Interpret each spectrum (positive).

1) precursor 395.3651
55.0541/20.9 C4H7+
57.0691/33.1 C4H9+
69.0704/69.3 C5H9+
71.0481/14.9
71.0853/20.1 C5H11+
81.0702/100.0 C6H9+
85.1012/42.0 C6H13+
93.0826/18.5
95.0848/64.1 C7H11+
97.1012/17.1 C7H13+
105.0698/30.7 C8H9+
107.9247/5.0
108.0723/6.7
109.1004/60.9 C8H13+
111.1151/16.3
114.0644/10.0
121.1005/25.7
123.1142/25.8
133.1023/32.1
135.1140/21.0
145.1021/33.7 C11H13+
147.1166/9.8 C11H15+
147.1701/4.3
157.0994/41.8
159.1153/24.1
161.1331/41.0 C12H17+
173.1313/18.2
187.1442/12.1
193.7817/5.0
199.1477/15.8 C15H19+
209.1389/10.1
210.1369/8.1
213.9750/7.4
255.2043/30.8
256.0940/5.1
261.2549/10.0
Assignment: The ion is C29H47+. Confidence 0.97. Retention 1061 s.
Ranked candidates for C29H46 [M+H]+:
  CCC(C=CC(C)C1CCC2C3C=CC45CC4CCC5(C)C3CCC12C)C(C)C 0.17
  CCC(C=CC(C)C1CCC2C3CC=C4C=CCCC4(C)C3CCC12C)C(C)C 0.12
  CCC(C=CC(C)C1CCC2C3CC=C4CC=CCC4(C)C3CCC12C)C(C)C 0.10
  something else 0.61

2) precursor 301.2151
57.0701/59.9 C4H9+
62.9306/12.4
69.0683/29.3
81.0706/100.0 C6H9+
83.0499/33.9 C5H7O+
91.0534/10.6 C7H7+
93.0688/35.3
95.0854/84.8 C7H11+
97.1004/39.4 C7H13+
107.0840/36.7
109.0994/17.9
119.0863/68.5 C9H11+
121.0644/13.7 C8H9O+
121.0995/40.9
123.0411/29.8
123.1161/35.0 C9H15+
135.0796/35.6 C9H11O+
145.0932/22.7
149.0960/10.9 C10H13O+
157.0988/20.9
159.1174/17.9 C12H15+
161.0948/28.4
169.1010/18.2 C13H13+
170.1080/25.1
173.0912/10.3
175.1098/30.9
185.0955/57.5 C13H13O+
186.0985/14.6
188.1174/11.6
189.1273/48.5 C13H17O+
199.1096/21.4
199.1509/25.1
225.1601/8.5
226.1344/32.5 C16H18O+•
241.1535/17.9
266.1623/11.8
Assignment: The ion is C20H29O2+. Confidence 0.98. Retention 1058 s.
Ranked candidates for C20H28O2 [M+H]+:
  Methandrostenolone, CC12C=CC(=O)C=C1CCC1C2CCC2(C)C1CCC2(C)O 0.11
  Villosin, C=C1CCC2C(C)(C)CCCC2(C)C1C=CC1=CCOC1=O 0.06
  something else 0.83

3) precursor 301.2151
55.0552/53.0 C4H7+
57.0709/62.3 C4H9+
67.0540/72.5 C5H7+
69.0328/64.3 C4H5O+
69.0710/73.4
79.0541/87.3 C6H7+
81.0689/66.7 C6H9+
83.0859/57.1 C6H11+
91.0539/100.0 C7H7+
93.0714/82.7
105.0696/48.4 C8H9+
107.0849/94.5 C8H11+
109.0992/44.5
111.0811/23.1 C7H11O+
121.1027/79.5
123.0470/25.0
125.0959/37.6 C8H13O+
131.0867/48.3
133.0992/72.1
141.0683/25.5
142.0738/27.0
145.0966/28.9
146.0723/23.0 C10H10O+•
149.1316/26.2 C11H17+
155.0852/26.0 C12H11+
158.1086/30.9 C12H14+•
173.1310/17.4
177.1248/35.2
177.1608/25.8
183.1157/91.8
185.0959/59.1 C13H13O+
185.1288/25.5
187.1446/29.6
203.1060/27.4 C13H15O2+ (C7H14 lost)
241.1961/24.8 C18H25+ (C2H4O2 lost)
283.2060/32.3 C20H27O+ (H2O lost)
Assignment: The ion is C20H29O2+. Confidence 1.00. Retention 1060 s.

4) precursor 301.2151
55.0547/26.4 C4H7+
57.0314/29.8
67.0536/34.9 C5H7+
69.0323/18.2
69.0701/49.9 C5H9+
81.0699/75.8 C6H9+
91.0528/26.8
93.0689/45.3 C7H9+
95.0849/34.6 C7H11+
97.0994/13.1
105.0697/54.3 C8H9+
107.0854/100.0 C8H11+
109.1001/14.1
117.0694/26.2 C9H9+
119.0847/19.6 C9H11+
131.0835/27.2
135.0427/10.2
135.1140/14.6
143.0844/35.6
146.1053/15.7
147.1155/27.8
149.0959/44.3 C10H13O+
157.1017/10.0 C12H13+
161.0588/16.6 C10H9O2+
161.1315/22.3
163.1447/11.7
165.9752/20.4
167.0787/9.5
171.1198/13.9
172.0895/19.1
175.1105/21.6
187.1117/19.1 C13H15O+
187.1484/9.5 C14H19+
194.1083/17.6
197.1326/28.3 C15H17+
239.1428/37.2 C17H19O+ (C3H10O lost)
Assignment: The ion is C20H29O2+. Confidence 1.00. Retention 1049 s.

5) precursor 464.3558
57.0336/3.1
57.0705/43.1 C4H9+ (piece *CCCC)
71.0867/2.7
73.0281/12.5 C3H5O2+
121.0996/2.3
171.1378/100.0 C10H19O2+ (piece *CCOC(=O)C(CC)CCCC)
Assignment: C24H46O7, seen as [M+NH4]+; assigned to Tetraethylene glycol di(2-ethylhexanoate), CCCCC(CC)C(=O)OCCOCCOCCOCCOC(=O)C(CC)CCCC. Class: Fatty Acyls. Confidence 0.91. Retention 1063 s.
Ranked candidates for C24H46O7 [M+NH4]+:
  Tetraethylene glycol di(2-ethylhexanoate), CCCCC(CC)C(=O)OCCOCCOCCOCCOC(=O)C(CC)CCCC 0.91
  something else 0.09

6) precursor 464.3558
57.0698/64.5 C4H9+ (piece *CCCC)
73.0278/8.2 C3H5O2+
95.0847/11.2 C7H11+
109.0991/2.2
171.1378/100.0 C10H19O2+ (piece *CCOC(=O)C(CC)CCCC)
171.1926/2.1
Assignment: C24H46O7, seen as [M+NH4]+; assigned to Tetraethylene glycol di(2-ethylhexanoate), CCCCC(CC)C(=O)OCCOCCOCCOCCOC(=O)C(CC)CCCC. Class: Fatty Acyls. Confidence 0.91. Retention 1057 s.
Ranked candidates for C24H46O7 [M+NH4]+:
  Tetraethylene glycol di(2-ethylhexanoate), CCCCC(CC)C(=O)OCCOCCOCCOCCOC(=O)C(CC)CCCC 0.91
  something else 0.09

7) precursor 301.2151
57.0729/12.6
67.0542/45.2 C5H7+
69.0340/21.9 C4H5O+
81.0702/22.0 C6H9+
91.0521/28.7
93.0706/54.2 C7H9+
95.0842/62.6
105.0701/68.7 C8H9+
109.0649/9.9 C7H9O+
109.0993/17.5
113.0598/12.0 C6H9O2+
119.0837/62.6
121.1002/100.0
123.1175/29.7 C9H15+
131.0865/21.2 C10H11+
137.1331/23.1 C10H17+
143.0865/49.1 C11H11+
145.0984/14.7
147.1157/9.3
159.1158/14.9
161.0950/67.3
169.1016/17.6 C13H13+
175.1095/10.7
175.1467/7.8
181.0953/9.6
183.1138/10.1
184.1236/8.7
185.1304/12.2
187.1078/9.9
189.1252/8.9
211.1456/12.4
213.1628/15.0
226.1333/15.2
231.1328/10.4
255.2043/12.0
273.2688/8.5
Assignment: The ion is C20H29O2+. Confidence 0.99. Retention 1062 s.

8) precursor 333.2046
45.0333/68.4 C2H5O+
55.0545/58.9 C4H7+
57.0690/36.5 C4H9+
69.0332/100.0 C4H5O+
85.0639/29.6 C5H9O+
101.0593/34.1 C5H9O2+
107.0854/48.0 C8H11+
111.0793/36.5
117.0695/37.0 C9H9+
124.0813/35.6
128.9581/14.0
130.0709/28.5
135.0803/46.6 C9H11O+
147.0764/26.7
149.0933/9.1
155.0860/12.6 C12H11+
159.1156/20.6
163.1085/28.2
171.0808/10.1 C12H11O+
173.0955/14.5 C12H13O+
185.1334/71.7 C14H17+
187.1072/11.8
191.1030/48.2
193.1544/41.7
201.1243/24.9
203.1390/88.5
207.0985/28.8
213.1642/28.7 C16H21+
229.1214/39.6 C15H17O2+
237.1268/76.7 C17H17O+ (C3H12O3 lost)
240.1116/11.9
241.1153/13.4
247.1620/13.9
259.1723/20.3
269.8120/10.5
273.1487/11.0 C17H21O3+ (C3H8O lost)
Assignment: The ion is C20H29O4+. Confidence 0.99. Retention 1068 s.

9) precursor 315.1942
55.0537/24.8 C4H7+
57.0336/87.0 C3H5O+
57.0692/37.0 C4H9+
59.0481/42.4
67.0541/72.3 C5H7+
69.0329/100.0 C4H5O+
69.0698/81.9 C5H9+
91.0541/39.6 C7H7+
105.0687/85.3
107.0842/50.8
119.0856/43.1 C9H11+
128.0605/43.8
129.0714/33.3
143.0876/28.1
155.0851/22.2 C12H11+
156.0877/16.8
157.1003/50.0 C12H13+
158.0729/52.6 C11H10O+•
159.1163/91.8 C12H15+
183.1160/54.8 C14H15+
185.0957/51.4 C13H13O+
185.1347/36.3
197.0955/63.7 C14H13O+
201.0894/33.8
207.1170/60.1
211.1094/54.6
211.1463/48.4
213.1270/66.4 C15H17O+
227.1797/20.7 C17H23+ (C3H4O3 lost)
229.1572/20.3
231.1372/30.8 C15H19O2+ (C5H8O lost)
236.1517/62.9
241.1980/71.0
253.1642/17.4
255.1734/64.9 C18H23O+ (C2H4O2 lost)
265.7079/17.0
Assignment: The ion is C20H27O3+. Confidence 0.99. Retention 1066 s.

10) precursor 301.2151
55.0541/9.4 C4H7+
66.9625/8.2
67.0540/17.7 C5H7+
69.0333/83.7 C4H5O+
69.0698/81.8 C5H9+
77.0375/20.9
81.0700/37.1 C6H9+
83.0827/12.5
91.0515/18.1
105.0701/15.3 C8H9+
109.0654/100.0 C7H9O+
109.1010/95.7 C8H13+
111.0781/33.5
119.0854/37.0 C9H11+
121.0984/9.7
122.1309/11.9
123.0797/22.7 C8H11O+
128.1142/29.3
129.0702/20.4 C10H9+
131.0855/21.9 C10H11+
133.0992/7.6
143.0845/9.4
145.1005/13.4 C11H13+
149.1346/11.9
151.1099/22.1
157.1017/20.1 C12H13+
159.0407/27.5
160.0901/21.2
171.8788/5.9
173.0932/16.9
175.0719/17.3
182.1138/10.1
201.0877/23.3
221.1337/20.1
253.1605/13.4
267.1719/17.5
Assignment: The ion is C20H29O2+. Confidence 0.98. Retention 1054 s.

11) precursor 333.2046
55.0164/58.5
55.0541/82.1 C4H7+
57.0331/26.9 C3H5O+
59.0479/16.6
69.0327/100.0 C4H5O+
77.0382/20.1 C6H5+
95.0841/17.5
107.0863/31.8 C8H11+
109.0631/51.6
123.0806/99.8 C8H11O+
123.1181/42.2
129.0697/33.3 C10H9+
135.1163/12.6 C10H15+
142.0768/17.7 C11H10+•
143.0834/10.6
145.0643/32.6 C10H9O+
147.0799/70.5 C10H11O+
153.0523/50.0
161.0967/93.0 C11H13O+
161.1320/49.5 C12H17+
167.0841/32.0
171.1152/24.3
171.1276/15.4
173.1299/41.4
175.1122/77.5 C12H15O+
187.1123/63.8 C13H15O+
191.1407/58.3
193.1008/74.7
204.1140/13.4 C13H16O2+•
211.1479/29.2 C16H19+
229.1570/12.3
233.1244/30.0
239.1378/34.5
241.1168/45.4
255.1356/69.3
275.1630/28.7
Assignment: The ion is C20H29O4+. Confidence 0.99. Retention 1053 s.
Ranked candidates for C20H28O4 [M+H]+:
  Petasitin, CC=C(C)C(=O)OC1CCC2=CC(=O)C(C(C)(C)O)=CC2(C)C1C 0.07
  CC(C)=CC(=O)OC1CCC2(C)Cc3occ(C)c3CC2C1(C)O 0.06
  C=C(CO)C1CC2(C)C(=CC1=O)CCC(OC(=O)C(C)=CC)C2C 0.06
  something else 0.81

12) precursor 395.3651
55.0540/35.0 C4H7+
57.0698/91.5 C4H9+
67.0545/36.4 C5H7+
69.0696/11.0 C5H9+
71.0858/16.9 C5H11+
81.0697/76.9 C6H9+
82.0731/17.9
83.0862/13.9 C6H11+
85.0277/28.4
91.0552/22.8 C7H7+
93.0705/30.0 C7H9+
95.0848/53.8 C7H11+
97.1004/8.8 C7H13+
105.0712/6.6
107.0845/48.9
109.0988/4.2
117.0673/29.8
121.0993/42.3
123.1169/75.9 C9H15+
130.0780/20.2 C10H10+•
131.0853/6.1 C10H11+
133.1012/69.9 C10H13+
135.1152/8.2
143.0836/24.8
145.1006/100.0 C11H13+
147.1166/75.4 C11H15+
149.1319/13.5 C11H17+
159.1163/47.1 C12H15+
161.1333/39.6 C12H17+
173.1342/28.3
188.0741/6.2
199.1481/9.1 C15H19+
201.1617/10.2
323.2595/8.1
352.2367/19.1
367.0392/4.3
Assignment: The ion is C29H47+. Class: Steroids and steroid derivatives. Confidence 0.94. Retention 1063 s.

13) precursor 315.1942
45.0211/43.5
55.0535/90.2 C4H7+
69.0693/94.1 C5H9+
81.0701/14.2 C6H9+
83.0867/46.0
93.0695/42.6 C7H9+
95.0848/34.5 C7H11+
97.0648/40.2 C6H9O+
119.0846/32.3 C9H11+
131.0843/36.3
143.0887/16.6
147.0778/21.7
147.1178/28.1 C11H15+
155.0779/32.6
157.0658/23.8 C11H9O+
159.1164/21.8 C12H15+
161.0964/52.8 C11H13O+
161.1324/100.0 C12H17+
167.0852/24.4 C13H11+
171.1165/55.1 C13H15+
179.0860/15.6
181.0982/47.4
187.1116/57.9 C13H15O+
195.1172/59.9 C15H15+
199.1121/53.8 C14H15O+
199.1499/24.0
201.1279/22.3 C14H17O+
211.1099/28.7
212.1191/24.4 C15H16O+•
225.1251/20.9
230.1258/17.8
239.1412/16.9
240.1514/36.7 C17H20O+•
241.1224/27.5 C16H17O2+ (C4H10O lost)
255.1358/33.8
255.1765/57.3
Assignment: The ion is C20H27O3+. Confidence 0.98. Retention 1058 s.

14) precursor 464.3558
57.0344/3.4
57.0702/39.9 C4H9+ (piece *CCCC)
73.0285/22.1 C3H5O2+
99.1165/6.2 C7H15+ (piece *C(CC)CCCC)
101.0600/3.6
148.0674/2.9
171.1379/100.0 C10H19O2+ (piece *CCOC(=O)C(CC)CCCC)
Assignment: C24H46O7, seen as [M+NH4]+; assigned to Tetraethylene glycol di(2-ethylhexanoate), CCCCC(CC)C(=O)OCCOCCOCCOCCOC(=O)C(CC)CCCC. Class: Fatty Acyls. Confidence 0.91. Retention 1053 s.
Ranked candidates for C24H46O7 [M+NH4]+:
  Tetraethylene glycol di(2-ethylhexanoate), CCCCC(CC)C(=O)OCCOCCOCCOCCOC(=O)C(CC)CCCC 0.91
  something else 0.09

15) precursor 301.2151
55.0187/27.0 C3H3O+
59.0490/24.5 C3H7O+
67.0539/21.1 C5H7+
69.0321/16.8
69.0701/100.0 C5H9+
81.0704/83.5 C6H9+
83.0823/28.0
91.0546/26.9 C7H7+
93.0691/56.4 C7H9+
95.0849/69.7 C7H11+
105.0702/29.8 C8H9+
107.0851/79.1 C8H11+
109.0628/19.2
119.0857/25.0 C9H11+
121.0617/55.1
121.1023/62.1
123.1152/19.2
129.0719/28.2
133.1003/36.1 C10H13+
135.1176/22.1 C10H15+
142.0781/53.1 C11H10+•
143.0840/46.1
145.0986/22.9
147.1158/22.5
158.1096/35.5 C12H14+•
159.1133/13.9
161.0936/12.9
161.1289/23.9
171.1149/18.1
174.1052/18.1
175.1101/48.4
183.1160/13.6 C14H15+
185.1336/24.2
199.1501/16.4
223.1444/17.8
225.1644/18.1 C17H21+ (C3H8O2 lost)
Assignment: The ion is C20H29O2+. Confidence 1.00. Retention 1055 s.

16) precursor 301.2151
55.0516/10.4
57.0687/21.3
65.0381/51.6 C5H5+
67.0539/68.0 C5H7+
69.0706/94.2 C5H9+
75.0249/43.8
79.0538/62.4 C6H7+
81.0704/68.2 C6H9+
93.0689/52.0
105.0708/53.6 C8H9+
107.0839/40.1
109.0628/24.5
117.0702/26.8 C9H9+
119.0859/20.2 C9H11+
135.0805/100.0 C9H11O+
137.0583/30.3
146.0716/33.2
147.0797/24.3 C10H11O+
149.0941/13.8
155.0850/29.2 C12H11+
157.1006/33.6 C12H13+
160.1188/32.5
162.1015/9.7
163.1077/19.4
169.0625/22.6
170.0165/14.7
171.0831/21.8
177.0906/21.4 C11H13O2+
183.1157/19.1
185.0963/28.6 C13H13O+
187.1090/29.7
189.1264/46.4
202.9502/13.1
213.1262/16.3
215.1791/31.8 C16H23+ (C4H6O2 lost)
223.1458/19.7
Assignment: The ion is C20H29O2+. Confidence 0.97. Retention 1051 s.
Ranked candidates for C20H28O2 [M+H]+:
  Norgesterone, C=CC1(O)CCC2C3CCC4=C(CCC(=O)C4)C3CCC21C 0.09
  C=CC1CC2C(=CC1=O)CCC1C2CCC2(C)C(O)CCC12 0.06
  something else 0.85

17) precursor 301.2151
51.0225/10.5 C4H3+
57.0690/12.0 C4H9+
69.0330/29.9 C4H5O+
71.0501/20.9 C4H7O+
76.0363/7.9
81.0698/62.5 C6H9+
83.0845/46.2
91.0534/100.0 C7H7+
93.0690/31.9 C7H9+
95.0852/77.5 C7H11+
97.1001/33.7
105.0684/37.8
107.0843/31.9
121.0650/18.6 C8H9O+
121.1009/74.0
131.0835/78.3
133.1010/30.9 C10H13+
135.1146/64.1
142.0736/8.7
143.0858/41.5 C11H11+
144.0917/9.1
145.1014/45.9 C11H13+
146.0718/26.0 C10H10O+•
158.1100/57.2 C12H14+•
159.0809/15.5 C11H11O+
159.1154/14.3
165.0875/8.2
171.1164/74.0 C13H15+
185.0950/13.4
188.1214/13.8
222.1306/29.2
226.1336/41.6
228.1838/18.2
241.1572/54.4
271.1071/36.7
283.2198/7.1
Assignment: The ion is C20H29O2+. Confidence 1.00. Retention 1059 s.

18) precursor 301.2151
57.0698/34.0 C4H9+
67.0545/33.5 C5H7+
69.0322/16.7
79.0546/12.8 C6H7+
81.0689/80.1 C6H9+
83.0850/15.8 C6H11+
93.0702/66.8 C7H9+
95.0851/38.8 C7H11+
97.1006/38.8 C7H13+
105.0696/100.0 C8H9+
107.0860/97.2 C8H11+
109.0630/27.7
109.1005/17.1 C8H13+
111.1168/19.4 C8H15+
121.0623/17.6
123.0811/40.9 C8H11O+
131.0845/32.1
135.1150/16.1
145.1019/29.2 C11H13+
147.1166/29.8 C11H15+
149.0947/31.1
149.1315/22.2
158.0727/14.2 C11H10O+•
159.0806/32.8 C11H11O+
159.1155/25.5
161.0975/23.6
171.0766/28.3
172.0870/51.0
173.0927/13.8
173.1333/22.8 C13H17+
184.1235/31.7
185.0951/23.3
187.1126/36.6 C13H15O+
189.1268/48.8 C13H17O+
203.1406/18.4
225.1670/17.0
Assignment: The ion is C20H29O2+. Confidence 0.97. Retention 1052 s.

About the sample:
Sample origin: Sandwithia guyanensis
Mass spectrometer: 6520 Quadrupole Time-of-Flight LC/MS
Study design: Untargeted LC-MS/MS profiling of a Sandwithia guyanensis bark extract and its chromatographic fractions. The runs are fractions of one extract, so no group comparison is designed.
Preparation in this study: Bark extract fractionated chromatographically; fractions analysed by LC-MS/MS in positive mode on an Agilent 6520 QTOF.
Fraction: F6
Material: bark
Dataset: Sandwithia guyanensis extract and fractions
